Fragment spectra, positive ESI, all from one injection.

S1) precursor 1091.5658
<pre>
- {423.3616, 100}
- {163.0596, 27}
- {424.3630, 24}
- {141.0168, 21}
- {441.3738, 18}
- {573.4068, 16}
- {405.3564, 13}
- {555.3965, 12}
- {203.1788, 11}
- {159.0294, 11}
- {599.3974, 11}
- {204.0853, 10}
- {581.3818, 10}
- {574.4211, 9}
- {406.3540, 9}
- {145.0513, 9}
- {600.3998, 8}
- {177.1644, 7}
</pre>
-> Likely formula C53H86O23 ([M+H]+, ion C53H87O23+). Estimated probability 0.95. Retention 4.9 min.
Candidates for C53H86O23 [M+H]+, with the chance of each: CC1(C)CC(OC2OCC(O)C(O)C2O)C2(C)CCC3(C)C(=CCC4C5(C)CCC(OC6OC(C(=O)O)C(O)C(O)C6OC6OC(CO)C(O)C(O)C6OC6OC(CO)C(O)C(O)C6O)C(C)(CO)C5CCC43C)C2C1 (in silico) (9%); CC1(C)CC2C3=CCC4C5(C)CCC(OC6OC(C(=O)O)C(O)C(O)C6OC6OC(CO)C(O)C(O)C6OC6OC(CO)C(O)C(O)C6O)C(C)(CO)C5CCC4(C)C3(C)CCC2(C)CC1OC1OCC(O)C(O)C1O (8%); not listed (83%)
Fragment ions: 441.3738 = C30H49O2+; 423.3616 = C30H47O+; 405.3564 = C23H49O5+; 203.1788 = C15H23+; 177.1644 = C13H21+; 163.0596 = C6H11O5+; 159.0294 = C6H7O5+

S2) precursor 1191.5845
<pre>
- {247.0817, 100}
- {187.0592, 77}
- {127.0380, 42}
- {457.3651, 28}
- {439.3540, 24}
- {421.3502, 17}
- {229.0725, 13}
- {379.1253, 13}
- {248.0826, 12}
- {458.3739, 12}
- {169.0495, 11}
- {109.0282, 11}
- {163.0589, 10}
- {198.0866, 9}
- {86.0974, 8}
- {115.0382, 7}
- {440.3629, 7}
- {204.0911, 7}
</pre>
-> Likely formula C57H90O26 ([M+H]+, ion C57H91O26+). Estimated probability 0.90. Retention 4.9 min.
Fragment ions: 458.3739 = C30H50O3+•; 457.3651 = C30H49O3+; 439.3540 = C30H47O2+; 421.3502 = C23H49O6+; 247.0817 = C10H15O7+; 187.0592 = C8H11O5+; 169.0495 = C8H9O4+; 163.0589 = C6H11O5+; 127.0380 = C6H7O3+; 115.0382 = C5H7O3+; 109.0282 = C6H5O2+

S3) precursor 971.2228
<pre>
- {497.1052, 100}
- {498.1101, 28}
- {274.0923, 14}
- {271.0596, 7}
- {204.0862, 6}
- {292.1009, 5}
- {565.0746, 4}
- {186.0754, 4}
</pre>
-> Composition C46H44NaO22+; not identified further. Estimated probability 0.98. Retention 4.5 min.
Fragment ions: 271.0596 = C15H11O5+

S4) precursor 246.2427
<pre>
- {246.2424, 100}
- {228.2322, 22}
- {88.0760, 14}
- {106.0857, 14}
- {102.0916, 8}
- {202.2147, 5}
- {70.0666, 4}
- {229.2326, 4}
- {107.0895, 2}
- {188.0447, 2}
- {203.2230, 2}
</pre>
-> Composition C14H32NO2+; not identified further. Estimated probability 1.00. Retention 5.0 min.
Candidates, with the chance of each: 2-[decyl(2-hydroxyethyl)amino]ethanol, CCCCCCCCCCN(CCO)CCO as [M+H]+ (43%); Myristic acid, CCCCCCCCCCCCCC(=O)O as [M+NH4]+ (12%); not listed (45%)
Fragment ions: 246.2424 = precursor; 228.2322 = C14H30NO+; 106.0857 = C4H12NO2+; 102.0916 = C5H12NO+; 88.0760 = C4H10NO+

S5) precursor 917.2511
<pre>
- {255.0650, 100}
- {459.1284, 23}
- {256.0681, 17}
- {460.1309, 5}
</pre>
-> Composition C46H45O20+; not identified further. Estimated probability 0.95. Retention 4.2 min.
Fragment ions: 459.1284 = C23H23O10+; 255.0650 = C15H11O4+

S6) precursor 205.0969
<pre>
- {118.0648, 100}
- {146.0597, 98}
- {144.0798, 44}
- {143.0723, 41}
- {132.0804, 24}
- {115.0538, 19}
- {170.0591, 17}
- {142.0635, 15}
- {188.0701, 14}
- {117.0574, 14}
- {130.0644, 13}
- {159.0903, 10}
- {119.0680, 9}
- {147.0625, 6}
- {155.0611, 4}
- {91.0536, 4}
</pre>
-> Level 2: Tryptophan | C11H12N2O2 | [M+H]+ | NC(Cc1c[nH]c2ccccc12)C(=O)O. Retention 0.8 min.
Fragment ions: 188.0701 = C11H10NO2+; 170.0591 = C11H8NO+; 159.0903 = C10H11N2+ tryptophan immonium; 146.0597 = C9H8NO+; 144.0798 = C10H10N+; 143.0723 = C10H9N+•; 132.0804 = C9H10N+; 130.0644 = C9H8N+ indolylmethyl (quinolinium); 118.0648 = C8H8N+; 117.0574 = C8H7N+•; 115.0538 = C9H7+; 91.0536 = C7H7+

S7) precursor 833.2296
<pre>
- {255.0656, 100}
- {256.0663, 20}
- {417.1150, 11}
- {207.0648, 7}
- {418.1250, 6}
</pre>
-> Composition C42H41O18+; not identified further. Estimated probability 0.96. Retention 3.5 min.
Candidates for C21H20O9 [2M+H]+, with the chance of each: Daidzin, O=c1c(-c2ccc(O)cc2)coc2cc(OC3OC(CO)C(O)C(O)C3O)ccc12 (30%); O=c1cc(-c2ccccc2)oc2cc(OC3OC(CO)C(O)C(O)C3O)cc(O)c12 (11%); Toringin, O=c1cc(-c2ccccc2)oc2cc(O)cc(OC3OC(CO)C(O)C(O)C3O)c12 (3%); O=c1cc(-c2ccc(OC3OC(CO)C(O)C(O)C3O)c(O)c2)oc2ccccc12 (3%); not listed (53%)
Fragment ions: 417.1150 = C21H21O9+; 255.0656 = C15H11O4+; 207.0648 = C11H11O4+

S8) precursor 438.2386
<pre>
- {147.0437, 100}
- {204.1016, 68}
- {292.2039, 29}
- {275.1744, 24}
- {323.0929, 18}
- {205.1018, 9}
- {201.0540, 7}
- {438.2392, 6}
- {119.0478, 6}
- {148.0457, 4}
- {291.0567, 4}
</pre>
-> Formula C25H31N3O4, ion [M+H]+. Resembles Dicoumaroyl Spermidine (C(CCNCCCCNC(=O)C=Cc1ccc(O)cc1)NC(=O)C=Cc1ccc(O)cc1) but not peak for peak; possibly an isomer. Retention 3.7 min.
Fragment ions: 438.2392 = precursor; 292.2039 = C21H26N+; 275.1744 = C16H23N2O2+; 205.1018 = C16H13+; 204.1016 = C12H14NO2+; 147.0437 = C9H7O2+

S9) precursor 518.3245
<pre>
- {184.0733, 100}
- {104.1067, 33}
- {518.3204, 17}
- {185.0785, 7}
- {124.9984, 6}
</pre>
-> [M+H]+ of LPC 18:3, C26H48NO7P (rule-based lipid annotation). Retention 6.5 min.
Fragment ions: 518.3204 = precursor; 184.0733 = C5H15NO4P+; 104.1067 = C5H14NO+

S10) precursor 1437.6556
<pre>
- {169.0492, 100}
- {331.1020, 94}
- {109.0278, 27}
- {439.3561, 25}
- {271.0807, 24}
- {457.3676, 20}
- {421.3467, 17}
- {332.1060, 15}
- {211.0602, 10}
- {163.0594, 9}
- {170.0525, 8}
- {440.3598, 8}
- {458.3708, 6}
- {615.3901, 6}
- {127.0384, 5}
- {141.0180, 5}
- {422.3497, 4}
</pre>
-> [M+H]+ of C67H104O33. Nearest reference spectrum soyasaponin Ab, CC(=O)OCC1OC(OC2C(O)COC(OC3C(O)C(C)(C)CC4C5=CCC6C7(C)CCC(OC8OC(C(=O)O)C(O)C(O)C8OC8OC(CO)C(O)C(O)C8OC8OC(CO)C(O)C(O)C8O)C(C)(CO)C7CCC6(C)C5(C)CCC43C)C2O)C(OC(C)=O)C(OC(C)=O)C1OC(C)=O; the fit is partial, so an isomer is as likely. Retention 5.3 min.

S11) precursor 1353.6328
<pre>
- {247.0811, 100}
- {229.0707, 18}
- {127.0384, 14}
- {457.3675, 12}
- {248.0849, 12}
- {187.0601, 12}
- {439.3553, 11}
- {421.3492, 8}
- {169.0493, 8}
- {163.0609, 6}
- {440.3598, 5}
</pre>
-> Composition C63H101O31+; not identified further. Estimated probability 0.90. Retention 4.7 min.
Fragment ions: 457.3675 = C30H49O3+; 439.3553 = C30H47O2+; 421.3492 = C23H49O6+; 247.0811 = C10H15O7+; 229.0707 = C10H13O6+; 187.0601 = C8H11O5+; 169.0493 = C8H9O4+; 127.0384 = C6H7O3+

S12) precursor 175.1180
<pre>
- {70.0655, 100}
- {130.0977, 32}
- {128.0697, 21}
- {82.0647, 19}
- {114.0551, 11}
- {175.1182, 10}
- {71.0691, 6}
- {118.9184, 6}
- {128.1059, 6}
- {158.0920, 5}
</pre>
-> Likely formula C6H14N4O2 ([M+H]+, ion C6H15N4O2+). Estimated probability 0.86. Retention 0.2 min.
Candidates for C6H14N4O2 [M+H]+, with the chance of each: Arginine, NC(N)=NCCCC(N)C(=O)O (28%); not listed (72%)
Fragment ions: 175.1182 = precursor; 158.0920 = C6H12N3O2+; 130.0977 = C5H12N3O+; 114.0551 = C5H8NO2+; 82.0647 = C5H8N+; 70.0655 = C4H8N+

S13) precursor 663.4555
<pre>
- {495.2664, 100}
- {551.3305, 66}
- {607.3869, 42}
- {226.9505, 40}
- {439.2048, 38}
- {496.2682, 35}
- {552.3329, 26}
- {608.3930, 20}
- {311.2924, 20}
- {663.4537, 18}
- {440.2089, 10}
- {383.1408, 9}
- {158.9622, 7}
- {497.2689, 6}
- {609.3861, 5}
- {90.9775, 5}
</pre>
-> Putatively Tris(2,4-di-tert-butylphenyl)phosphate (C42H63O4P, [M+H]+): CC(C)(C)c1ccc(OP(=O)(Oc2ccc(C(C)(C)C)cc2C(C)(C)C)Oc2ccc(C(C)(C)C)cc2C(C)(C)C)c(C(C)(C)C)c1. Retention 11.5 min.
Fragment ions: 663.4537 = precursor; 607.3869 = C38H56O4P+; 551.3305 = C34H48O4P+; 495.2664 = C30H40O4P+; 439.2048 = C26H32O4P+; 383.1408 = C22H24O4P+

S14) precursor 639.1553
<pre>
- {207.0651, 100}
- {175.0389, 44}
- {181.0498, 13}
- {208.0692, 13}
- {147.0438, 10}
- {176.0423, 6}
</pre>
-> Composition C28H31O17+; not identified further. Estimated probability 0.99. Retention 4.1 min.
Fragment ions: 207.0651 = C11H11O4+; 181.0498 = C9H9O4+; 175.0389 = C10H7O3+; 147.0438 = C9H7O2+

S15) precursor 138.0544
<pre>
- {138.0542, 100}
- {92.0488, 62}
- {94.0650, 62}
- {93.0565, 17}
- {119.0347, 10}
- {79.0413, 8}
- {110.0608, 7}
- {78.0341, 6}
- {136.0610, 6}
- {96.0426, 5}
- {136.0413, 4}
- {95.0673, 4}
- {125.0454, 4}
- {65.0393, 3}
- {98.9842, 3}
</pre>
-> [M+H]+ of C7H7NO2. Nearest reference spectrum Trigonelline, C[n+]1cccc(C(=O)[O-])c1; the fit is partial, so an isomer is as likely. Retention 0.3 min.
Fragment ions: 138.0542 = precursor; 110.0608 = C6H8NO+; 94.0650 = C6H8N+; 93.0565 = C6H7N+•; 92.0488 = C6H6N+; 79.0413 = C5H5N+•; 78.0341 = C5H4N+; 65.0393 = C5H5+

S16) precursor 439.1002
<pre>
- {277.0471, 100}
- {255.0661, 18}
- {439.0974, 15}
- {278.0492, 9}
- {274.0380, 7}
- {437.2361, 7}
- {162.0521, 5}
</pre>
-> Likely formula C21H20O9 ([M+Na]+, ion C21H20NaO9+). Estimated probability 0.98. Retention 3.5 min.
Candidates for C21H20O9 [M+Na]+, with the chance of each: Daidzin, O=c1c(-c2ccc(O)cc2)coc2cc(OC3OC(CO)C(O)C(O)C3O)ccc12 (30%); not listed (70%)
Fragment ions: 439.0974 = precursor; 277.0471 = C15H10NaO4+; 255.0661 = C15H11O4+

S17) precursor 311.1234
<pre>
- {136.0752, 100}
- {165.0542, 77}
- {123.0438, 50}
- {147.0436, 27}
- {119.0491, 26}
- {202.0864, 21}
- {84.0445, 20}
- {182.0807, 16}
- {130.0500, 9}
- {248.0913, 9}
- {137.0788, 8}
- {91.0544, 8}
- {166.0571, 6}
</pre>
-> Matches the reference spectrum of Glutamyltyrosine. Formula C14H18N2O6, ion [M+H]+, structure NC(CCC(O)=NC(Cc1ccc(O)cc1)C(=O)O)C(=O)O. Retention 0.5 min.
Fragment ions: 248.0913 = C13H14NO4+; 202.0864 = C12H12NO2+; 182.0807 = C9H12NO3+; 165.0542 = C9H9O3+; 147.0436 = C9H7O2+; 136.0752 = C8H10NO+ tyrosine immonium; 130.0500 = C5H8NO3+; 123.0438 = C7H7O2+; 119.0491 = C8H7O+; 91.0544 = C7H7+ benzyl/tropylium; 84.0445 = C4H6NO+

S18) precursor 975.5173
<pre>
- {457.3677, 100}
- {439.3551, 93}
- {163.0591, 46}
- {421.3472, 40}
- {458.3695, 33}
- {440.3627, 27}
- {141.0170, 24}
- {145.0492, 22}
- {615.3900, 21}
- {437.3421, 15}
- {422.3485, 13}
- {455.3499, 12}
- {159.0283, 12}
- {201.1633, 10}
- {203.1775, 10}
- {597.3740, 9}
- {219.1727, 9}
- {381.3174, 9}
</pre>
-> Likely formula C48H78O20 ([M+H]+, ion C48H79O20+). Estimated probability 0.93. Retention 5.1 min.
Fragment ions: 597.3740 = C36H53O7+; 457.3677 = C30H49O3+; 455.3499 = C30H47O3+; 440.3627 = C30H48O2+•; 439.3551 = C30H47O2+; 437.3421 = C30H45O2+; 421.3472 = C30H45O+; 219.1727 = C15H23O+; 201.1633 = C15H21+; 163.0591 = C6H11O5+; 159.0283 = C6H7O5+; 145.0492 = C6H9O4+; 141.0170 = C6H5O4+

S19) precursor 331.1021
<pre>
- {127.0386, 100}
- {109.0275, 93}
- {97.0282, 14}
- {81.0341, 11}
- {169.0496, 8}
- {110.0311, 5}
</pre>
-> Composition C14H19O9+; not identified further. Estimated probability 1.00. Retention 5.4 min.
Candidates for C14H20O10 [M+H-H2O]+, with the chance of each: CC(=O)OCC1OC(O)C(OC(C)=O)C(OC(C)=O)C1OC(C)=O (18%); not listed (82%)
Fragment ions: 169.0496 = C8H9O4+; 127.0386 = C6H7O3+; 109.0275 = C6H5O2+; 97.0282 = C5H5O2+; 81.0341 = C5H5O+

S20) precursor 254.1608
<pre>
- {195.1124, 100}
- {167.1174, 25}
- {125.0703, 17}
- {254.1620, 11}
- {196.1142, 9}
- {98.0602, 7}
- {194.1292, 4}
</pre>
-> Composition C11H20N5O2+; not identified further. Estimated probability 1.00. Retention 0.4 min.
Fragment ions: 254.1620 = precursor; 195.1124 = C10H15N2O2+; 194.1292 = C10H16N3O+; 167.1174 = C9H15N2O+; 125.0703 = C6H9N2O+; 98.0602 = C5H8NO+

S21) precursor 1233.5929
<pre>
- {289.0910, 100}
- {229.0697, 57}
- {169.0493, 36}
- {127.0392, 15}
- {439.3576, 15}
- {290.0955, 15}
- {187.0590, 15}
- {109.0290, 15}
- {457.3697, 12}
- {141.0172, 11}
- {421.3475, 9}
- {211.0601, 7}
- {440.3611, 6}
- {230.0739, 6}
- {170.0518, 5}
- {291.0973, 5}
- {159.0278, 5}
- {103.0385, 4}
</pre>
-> Composition C59H93O27+; not identified further. Likely class: Organooxygen compounds. Estimated probability 0.97. Retention 5.2 min.
Fragment ions: 457.3697 = C30H49O3+; 439.3576 = C30H47O2+; 421.3475 = C30H45O+; 289.0910 = C12H17O8+; 229.0697 = C10H13O6+; 211.0601 = C10H11O5+; 187.0590 = C8H11O5+; 169.0493 = C8H9O4+; 159.0278 = C6H7O5+; 141.0172 = C6H5O4+; 127.0392 = C6H7O3+; 109.0290 = C6H5O2+; 103.0385 = C4H7O3+

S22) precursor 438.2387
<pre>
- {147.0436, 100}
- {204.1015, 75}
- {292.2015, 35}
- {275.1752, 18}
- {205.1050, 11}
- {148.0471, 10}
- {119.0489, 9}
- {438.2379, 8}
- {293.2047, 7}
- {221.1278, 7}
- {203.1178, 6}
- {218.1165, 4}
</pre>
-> [M+H]+, C25H31N3O4, O=C(C=Cc1ccc(O)cc1)NCCCCNCCCNC(=O)C=Cc1ccc(O)cc1, Dicoumaroyl Spermidine [level 2]. Retention 3.8 min.
Fragment ions: 438.2379 = precursor; 292.2015 = C16H26N3O2+; 275.1752 = C16H23N2O2+; 221.1278 = C12H17N2O2+; 204.1015 = C12H14NO2+; 203.1178 = C12H15N2O+; 147.0436 = C9H7O2+ coumaroyl acylium; 119.0489 = C8H7O+

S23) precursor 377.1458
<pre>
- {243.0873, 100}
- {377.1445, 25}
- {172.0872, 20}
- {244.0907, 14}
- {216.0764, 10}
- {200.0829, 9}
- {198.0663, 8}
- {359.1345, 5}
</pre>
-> Level 2: Riboflavin | C17H20N4O6 | [M+H]+ | n1c2n(CC(O)C(O)C(O)CO)c3cc(C)c(C)cc3nc-2c(=O)[nH]c1=O. Retention 3.3 min.
Fragment ions: 377.1445 = precursor; 359.1345 = C17H19N4O5+; 198.0663 = C11H8N3O+; 172.0872 = C10H10N3+

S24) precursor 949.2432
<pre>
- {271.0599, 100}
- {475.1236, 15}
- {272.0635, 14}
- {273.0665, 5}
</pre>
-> Composition C46H45O22+; not identified further. Estimated probability 0.98. Retention 4.5 min.
Candidates for C23H22O11 [2M+H]+, with the chance of each: Acetylgenistin, CC(=O)OCC1OC(Oc2cc(O)c3c(=O)c(-c4ccc(O)cc4)coc3c2)C(O)C(O)C1O (7%); Apigenin 7-O-(6''-O-acetylglucoside), CC(=O)OCC1OC(Oc2cc(O)c3c(=O)cc(-c4ccc(O)cc4)oc3c2)C(O)C(O)C1O (4%); not listed (89%)
Fragment ions: 475.1236 = C23H23O11+; 271.0599 = C15H11O5+

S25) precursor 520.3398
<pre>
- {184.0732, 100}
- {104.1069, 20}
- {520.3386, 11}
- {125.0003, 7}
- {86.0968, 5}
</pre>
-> LPC 18:2, C26H50NO7P, [M+H]+; lysophosphatidylcholine by its class-specific fragments. Retention 6.8 min.
Fragment ions: 520.3386 = precursor; 184.0732 = C5H15NO4P+; 125.0003 = C2H6O4P+; 104.1069 = C5H14NO+; 86.0968 = C5H12N+

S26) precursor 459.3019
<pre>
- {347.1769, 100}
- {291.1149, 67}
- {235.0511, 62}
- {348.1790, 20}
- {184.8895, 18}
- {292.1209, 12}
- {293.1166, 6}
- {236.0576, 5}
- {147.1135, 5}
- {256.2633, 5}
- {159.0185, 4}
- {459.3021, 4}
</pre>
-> Likely formula C28H43O3P ([M+H]+, ion C28H44O3P+). Estimated probability 0.91. Retention 9.7 min.
Candidates for C28H43O3P [M+H]+, with the chance of each: bis(2,4-ditert-butylphenyl) hydrogen phosphite, CC(C)(C)c1ccc(OP(O)Oc2ccc(C(C)(C)C)cc2C(C)(C)C)c(C(C)(C)C)c1 (49%); bis(3,5-ditert-butylphenyl) hydrogen phosphite, CC(C)(C)c1cc(OP(O)Oc2cc(C(C)(C)C)cc(C(C)(C)C)c2)cc(C(C)(C)C)c1 (3%); bis(3,4-ditert-butylphenyl) hydrogen phosphite, CC(C)(C)c1ccc(OP(O)Oc2ccc(C(C)(C)C)c(C(C)(C)C)c2)cc1C(C)(C)C (3%); not listed (45%)
Fragment ions: 459.3021 = precursor; 347.1769 = C20H28O3P+; 291.1149 = C16H20O3P+; 235.0511 = C12H12O3P+

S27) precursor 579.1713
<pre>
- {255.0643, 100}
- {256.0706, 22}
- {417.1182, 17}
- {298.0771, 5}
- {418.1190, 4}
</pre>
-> Likely formula C27H30O14 ([M+H]+, ion C27H31O14+). Estimated probability 0.95. Retention 2.9 min.
Fragment ions: 417.1182 = C21H21O9+; 255.0643 = C15H11O4+

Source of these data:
Source given for the study: food metagenome
MS platform: maXis
Study design: Untargeted LC-MS/MS of peanut-based food products (peanut powder with amylase, corn-soy blends, ready-to-use supplementary food) extracted with ethanol or methanol. The design compares extraction solvents across products.
Sample metadata: method: C18 RP-UHPLC maXis positive; material: corn-soy-whey blend; extract: methanol
Title: Peanut powders and RUSF
Accession: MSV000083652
